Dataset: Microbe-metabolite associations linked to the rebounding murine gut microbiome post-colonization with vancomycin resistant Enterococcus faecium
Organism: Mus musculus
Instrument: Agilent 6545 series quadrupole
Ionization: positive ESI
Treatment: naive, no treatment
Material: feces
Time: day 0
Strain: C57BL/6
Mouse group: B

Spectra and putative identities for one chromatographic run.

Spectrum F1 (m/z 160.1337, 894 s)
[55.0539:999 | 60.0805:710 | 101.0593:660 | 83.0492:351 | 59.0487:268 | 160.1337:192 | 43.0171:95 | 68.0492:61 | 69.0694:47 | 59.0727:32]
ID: The ion is C8H18NO2+. Estimated probability 1.00.
Annotated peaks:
43.0171 C2H3O+
55.0539 C4H7+
59.0487 C3H7O+
60.0805 C3H10N+
68.0492 C4H6N+ (loss of C4H12O2)
69.0694 C5H9+ (loss of C3H9NO2)
83.0492 C5H7O+ (loss of C3H11NO)
101.0593 C5H9O2+ (loss of C3H9N)
160.1337 precursor

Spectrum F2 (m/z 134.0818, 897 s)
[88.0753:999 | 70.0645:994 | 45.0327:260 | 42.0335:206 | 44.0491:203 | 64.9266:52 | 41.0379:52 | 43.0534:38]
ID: Ion C5H12NO3+, likely [M+H]+ of C5H11NO3; structure open. Class: Carboxylic acids and derivatives. Estimated probability 0.99.
Ranked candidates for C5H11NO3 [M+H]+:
N,N-Bis(2-hydroxyethyl)formamide, O=CN(CCO)CCO 0.11
3-(2-hydroxyethyl)-1,3-oxazolidin-2-ol, OCCN1CCOC1O 0.05
N-(2,3-dihydroxypropyl)-N-methylformamide, CN(C=O)CC(O)CO 0.03
something else 0.81
Annotated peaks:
41.0379 C3H5+ (loss of C2H7NO3)
42.0335 C2H4N+ (loss of C3H8O3)
44.0491 C2H6N+ (loss of C3H6O3)
45.0327 C2H5O+ (loss of C3H7NO2)
70.0645 C4H8N+ (loss of CH2O2 + H2O)
88.0753 C4H10NO+ (loss of CH2O2)

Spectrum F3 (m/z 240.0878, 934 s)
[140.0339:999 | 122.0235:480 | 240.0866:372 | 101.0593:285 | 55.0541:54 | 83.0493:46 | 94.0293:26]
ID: Ion C11H14NO5+, likely [M+H]+ of C11H13NO5; structure open. Estimated probability 0.84.
Annotated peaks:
55.0541 C4H7+
83.0493 C5H7O+
101.0593 C5H9O2+
122.0235 C6H4NO2+
140.0339 C6H6NO3+
240.0866 precursor

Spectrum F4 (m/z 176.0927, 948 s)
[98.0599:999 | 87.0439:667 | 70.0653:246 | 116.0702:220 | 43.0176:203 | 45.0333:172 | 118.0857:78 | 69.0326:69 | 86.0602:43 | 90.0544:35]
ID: The ion is C7H14NO4+. Class: Carboxylic acids and derivatives. Estimated probability 1.00.
Annotated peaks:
43.0176 C2H3O+
45.0333 C2H5O+
69.0326 C4H5O+
70.0653 C4H8N+
86.0602 C4H8NO+ (loss of C3H6O3)
87.0439 C4H7O2+ (loss of C3H7NO2)
98.0599 C5H8NO+ (loss of C2H6O3)
116.0702 C5H10NO2+ (loss of C2H4O2)
118.0857 C5H12NO2+ (loss of C2H2O2)

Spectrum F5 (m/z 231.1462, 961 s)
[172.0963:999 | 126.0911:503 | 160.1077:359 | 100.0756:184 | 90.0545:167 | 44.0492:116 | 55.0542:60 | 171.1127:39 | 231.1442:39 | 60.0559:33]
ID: Ion C9H19N4O3+, likely [M+H]+ of C9H18N4O3; structure open. Class: Carboxylic acids and derivatives. Estimated probability 0.99.
Ranked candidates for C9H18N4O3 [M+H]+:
CC(NC(=O)CCCCN=C(N)N)C(=O)O (in silico) 0.19
something else 0.81
Annotated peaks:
44.0492 C2H6N+
55.0542 C4H7+
90.0545 C3H8NO2+
100.0756 C5H10NO+
126.0911 C7H12NO+
160.1077 C6H14N3O2+ (loss of C3H5NO)
172.0963 C8H14NO3+ (loss of CH5N3)
231.1442 precursor

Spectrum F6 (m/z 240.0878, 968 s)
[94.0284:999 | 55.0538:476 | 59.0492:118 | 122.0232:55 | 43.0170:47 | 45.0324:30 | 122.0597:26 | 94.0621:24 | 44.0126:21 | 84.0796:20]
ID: Ion C11H14NO5+, likely [M+H]+ of C11H13NO5; structure open. Class: Pyridines and derivatives. Estimated probability 0.99.
Annotated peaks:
43.0170 C2H3O+
55.0538 C4H7+
59.0492 C3H7O+
94.0284 C5H4NO+
122.0232 C6H4NO2+

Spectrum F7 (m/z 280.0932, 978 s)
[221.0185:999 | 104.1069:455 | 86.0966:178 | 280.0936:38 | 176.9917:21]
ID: C8H20NO6P, seen as [M+Na]+; assigned to Glycero-3-phosphocholine, C[N+](C)(C)CCOP(=O)([O-])OCC(O)CO. Class: Glycerophospholipids. Estimated probability 0.98.
Ranked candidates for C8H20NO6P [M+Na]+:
Glycero-3-phosphocholine, C[N+](C)(C)CCOP(=O)([O-])OCC(O)CO 0.98
something else 0.02
Annotated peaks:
86.0966 C5H12N+
104.1069 C5H14NO+ choline
221.0185 C5H11NaO6P+ (*CCOP(=O)([O-])OCC(O)CO)
280.0936 precursor

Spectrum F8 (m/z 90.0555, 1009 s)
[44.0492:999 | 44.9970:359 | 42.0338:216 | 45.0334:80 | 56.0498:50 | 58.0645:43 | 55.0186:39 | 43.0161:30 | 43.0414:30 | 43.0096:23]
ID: Ion C3H8NO2+, likely [M+H]+ of C3H7NO2; structure open. Class: Carboxylic acids and derivatives. Estimated probability 0.98.
Ranked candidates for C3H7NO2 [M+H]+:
Alanine, CC(N)C(=O)O 0.48
Sarcosine, CNCC(=O)O 0.10
beta-Alanine, NCCC(=O)O 0.05
something else 0.37
Annotated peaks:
42.0338 C2H4N+ (loss of CH4O2)
44.0492 C2H6N+ (loss of CH2O2)
44.9970 CHO2+ (loss of C2H7N)
45.0334 C2H5O+ (loss of CH3NO)

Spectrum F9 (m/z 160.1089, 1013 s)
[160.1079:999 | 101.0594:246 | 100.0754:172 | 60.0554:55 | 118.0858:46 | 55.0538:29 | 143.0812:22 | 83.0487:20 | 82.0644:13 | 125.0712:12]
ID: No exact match. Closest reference: 4-guanidinobutanoic acid, N=C(N)NCCCC(=O)O ([M+H]+ 146.0924), shifted by +14.0157 (+CH2). 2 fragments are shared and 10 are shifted. So [M+H]+ of C6H13N3O2. Probably one more CH2 (methylated form or homolog); the site is not known. Treat the relationship as a lead only.
Annotated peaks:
55.0538 C4H7+
82.0644 C5H8N+ (loss of CH6N2O2)
83.0487 C5H7O+ (loss of CH7N3O)
100.0754 C5H10NO+ (loss of CH4N2O)
101.0594 C5H9O2+ (loss of CH5N3)
118.0858 C5H12NO2+ (loss of CH2N2)
125.0712 C6H9N2O+ (loss of H2O + NH3)
143.0812 C6H11N2O2+ (loss of NH3)
160.1079 precursor

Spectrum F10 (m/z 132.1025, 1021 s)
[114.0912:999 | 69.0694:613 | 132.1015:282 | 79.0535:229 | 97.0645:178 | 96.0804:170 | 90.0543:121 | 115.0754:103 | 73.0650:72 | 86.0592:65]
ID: Tentative: Aminocaproic acid (C6H13NO2, [M+H]+), NCCCCCC(=O)O, or a close isomer. Belongs to Fatty Acyls.
Annotated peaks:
69.0694 C5H9+ (loss of CH5NO2)
73.0650 C4H9O+ (loss of C2H5NO)
79.0535 C6H7+ (loss of 2 H2O + NH3)
96.0804 C6H10N+ (loss of 2 H2O)
97.0645 C6H9O+ (loss of H2O + NH3)
114.0912 C6H12NO+ (loss of H2O)
115.0754 C6H11O2+ (loss of NH3)
132.1015 precursor

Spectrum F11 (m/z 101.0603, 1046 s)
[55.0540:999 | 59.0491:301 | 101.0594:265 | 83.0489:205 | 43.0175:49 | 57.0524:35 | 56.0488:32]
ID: Ion C5H9O2+, likely [M+H]+ of C5H8O2; structure open. Estimated probability 0.99.
Ranked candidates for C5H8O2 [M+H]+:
5-valerolactone, O=C1CCCCO1 0.44
Gamma-Valerolactone, CC1CCC(=O)O1 0.05
something else 0.51
Annotated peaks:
43.0175 C2H3O+ (loss of C3H6O)
55.0540 C4H7+ (loss of CH2O2)
59.0491 C3H7O+ (loss of C2H2O)
83.0489 C5H7O+ (loss of H2O)
101.0594 precursor

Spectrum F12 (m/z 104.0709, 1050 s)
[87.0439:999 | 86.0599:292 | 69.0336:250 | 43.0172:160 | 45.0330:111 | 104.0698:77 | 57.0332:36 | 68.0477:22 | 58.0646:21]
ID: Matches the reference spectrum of gamma-Aminobutyric acid. Formula C4H9NO2, ion [M+H]+, structure NCCCC(=O)O. (Carboxylic acids and derivatives).
Annotated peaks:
43.0172 C2H3O+ (loss of C2H7NO)
45.0330 C2H5O+ (loss of C2H5NO)
58.0646 C3H8N+ (loss of CH2O2)
69.0336 C4H5O+ (loss of H2O + NH3)
86.0599 C4H8NO+ (loss of H2O)
87.0439 C4H7O2+ (loss of NH3)
104.0698 precursor

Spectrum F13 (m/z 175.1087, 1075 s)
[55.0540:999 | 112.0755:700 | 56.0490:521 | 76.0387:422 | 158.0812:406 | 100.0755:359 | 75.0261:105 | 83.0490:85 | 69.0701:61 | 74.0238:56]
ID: Ion C7H15N2O3+, likely [M+H]+ of C7H14N2O3; structure open. Class: Carboxylic acids and derivatives. Estimated probability 1.00.
Ranked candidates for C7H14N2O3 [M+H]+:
2-(5-aminopentanoylamino)acetic acid, NCCCCC(=O)NCC(=O)O (in silico) 0.22
something else 0.78
Annotated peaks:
55.0540 C4H7+
56.0490 C3H6N+
69.0701 C5H9+
74.0238 C2H4NO2+
76.0387 C2H6NO2+ (loss of C5H9NO)
83.0490 C5H7O+ (loss of C2H8N2O2)
100.0755 C5H10NO+ (loss of C2H5NO2)
112.0755 C6H10NO+ (loss of CH5NO2)
158.0812 C7H12NO3+ (loss of NH3)

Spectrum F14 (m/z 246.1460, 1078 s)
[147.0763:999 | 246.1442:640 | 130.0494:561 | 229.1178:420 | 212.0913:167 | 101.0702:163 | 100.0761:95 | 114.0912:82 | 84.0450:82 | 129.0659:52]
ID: Ion C10H20N3O4+, likely [M+H]+ of C10H19N3O4; structure open. Class: Carboxylic acids and derivatives. Estimated probability 0.99.
Ranked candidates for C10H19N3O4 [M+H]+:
5-amino-2-(5-aminopentanoylamino)-5-oxopentanoic acid, NCCCCC(=O)NC(CCC(N)=O)C(=O)O (in silico) 0.17
5-amino-2-(4-aminopentanoylamino)-5-oxopentanoic acid, CC(N)CCC(=O)NC(CCC(N)=O)C(=O)O (in silico) 0.05
something else 0.78
Annotated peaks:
84.0450 C4H6NO+
100.0761 C5H10NO+
101.0702 C4H9N2O+
114.0912 C6H12NO+
129.0659 C5H9N2O2+
130.0494 C5H8NO3+
147.0763 C5H11N2O3+ (loss of C5H9NO)
229.1178 C10H17N2O4+ (loss of NH3)
246.1442 precursor

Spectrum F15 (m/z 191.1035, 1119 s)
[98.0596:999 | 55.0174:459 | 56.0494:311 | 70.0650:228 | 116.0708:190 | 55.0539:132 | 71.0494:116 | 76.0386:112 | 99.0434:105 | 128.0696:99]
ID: Ion C7H15N2O4+, likely [M+H]+ of C7H14N2O4; structure open. Class: Carboxylic acids and derivatives. Estimated probability 1.00.
Ranked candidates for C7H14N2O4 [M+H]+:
NCC(O)CCC(=O)NCC(=O)O (in silico) 0.14
something else 0.86
Annotated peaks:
55.0174 C3H3O+
55.0539 C4H7+
56.0494 C3H6N+
70.0650 C4H8N+
71.0494 C4H7O+
76.0386 C2H6NO2+
98.0596 C5H8NO+ (loss of C2H7NO3)
99.0434 C5H7O2+ (loss of C2H8N2O2)
116.0708 C5H10NO2+ (loss of C2H5NO2)
128.0696 C6H10NO2+ (loss of CH5NO2)

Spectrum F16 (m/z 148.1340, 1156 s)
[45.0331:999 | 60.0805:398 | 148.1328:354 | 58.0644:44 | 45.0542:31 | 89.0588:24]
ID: Ion C7H18NO2+, likely [M]+ of C7H18NO2; structure open. Class: Organonitrogen compounds. Estimated probability 0.94.
Ranked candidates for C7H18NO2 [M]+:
2-(2-hydroxyethoxy)ethyl-trimethylazanium, C[N+](C)(C)CCOCCO 0.14
2-(methoxymethoxy)ethyl-trimethylazanium, COCOCC[N+](C)(C)C 0.10
something else 0.76
Annotated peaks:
45.0331 C2H5O+
58.0644 C3H8N+ (loss of C4H10O2)
60.0805 C3H10N+ (loss of C4H8O2)
148.1328 precursor

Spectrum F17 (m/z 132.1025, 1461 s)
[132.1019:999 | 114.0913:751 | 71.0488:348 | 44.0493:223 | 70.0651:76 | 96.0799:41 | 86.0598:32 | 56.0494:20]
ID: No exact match. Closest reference: 1-(2-Hydroxyethyl)pyrrolidin-2-one, O=C1CCCN1CCO ([M+H]+ 130.0863), shifted by +2.0157 (+H2). (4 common, 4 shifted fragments) That gives C6H13NO2 ([M+H]+). The formula is firmer than the structure.
Annotated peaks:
44.0493 C2H6N+ (loss of C4H8O2)
56.0494 C3H6N+ (loss of C3H8O2)
71.0488 C4H7O+ (loss of C2H7NO)
96.0799 C6H10N+ (loss of 2 H2O)
114.0913 C6H12NO+ (loss of H2O)
132.1019 precursor
